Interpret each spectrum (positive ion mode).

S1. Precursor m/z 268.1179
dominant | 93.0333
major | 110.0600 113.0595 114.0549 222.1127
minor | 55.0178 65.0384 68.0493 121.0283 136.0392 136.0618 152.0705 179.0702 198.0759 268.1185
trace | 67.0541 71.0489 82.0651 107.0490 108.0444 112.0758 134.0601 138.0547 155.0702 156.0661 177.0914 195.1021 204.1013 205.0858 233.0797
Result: Main product ions: 222.1127 C12H16NO3+, 152.0705 C8H10NO2+, 114.0549 C5H8NO2+, 113.0595 C6H9O2+, 110.0600 C6H8NO+, 93.0333 C6H5O+. C13H18NO5+; most likely C13H17NO5 as [M+H]+. No structure assigned. tR 193 s.
Ranked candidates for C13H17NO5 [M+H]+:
CCCc1cc(O)c(C2CCC(C(=O)O)N2)c(=O)o1 (in silico) (11%)
none of these (89%)

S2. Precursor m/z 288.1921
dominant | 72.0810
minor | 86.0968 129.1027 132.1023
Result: C13H26N3O4+; most likely C13H25N3O4 as [M+H]+. No structure assigned. tR 195 s.
Ranked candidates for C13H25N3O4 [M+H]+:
Val-Gly-Ile, CCC(C)C(NC(=O)CNC(=O)C(N)C(C)C)C(=O)O (28%)
Gly-Val-Ile, CCC(C)C(NC(=O)C(NC(=O)CN)C(C)C)C(=O)O (9%)
Val-Gly-Leu, CC(C)CC(NC(=O)CNC(=O)C(N)C(C)C)C(=O)O (4%)
none of these (59%)

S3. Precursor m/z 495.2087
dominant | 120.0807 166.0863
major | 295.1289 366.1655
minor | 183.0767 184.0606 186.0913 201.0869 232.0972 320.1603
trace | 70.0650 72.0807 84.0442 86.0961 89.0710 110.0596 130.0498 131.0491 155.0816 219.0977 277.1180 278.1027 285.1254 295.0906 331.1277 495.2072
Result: C22H31N4O9+; most likely C22H30N4O9 as [M+H]+. No structure assigned. Likely class: Carboxylic acids and derivatives. tR 193 s.
Ranked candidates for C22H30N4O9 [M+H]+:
CC(NC(=O)CCC(N)C(=O)O)C(=O)NC(CCC(=O)NC(Cc1ccccc1)C(=O)O)C(=O)O (in silico) (13%)
none of these (87%)

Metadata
Organism: Amycolatopsis japonicum
Mass spectrometer: Orbitrap ID-X
Preparation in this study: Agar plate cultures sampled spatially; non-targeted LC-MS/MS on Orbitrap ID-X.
This injection: genotype: EDDS gene deletion mutant; setting: agar plate
Dataset: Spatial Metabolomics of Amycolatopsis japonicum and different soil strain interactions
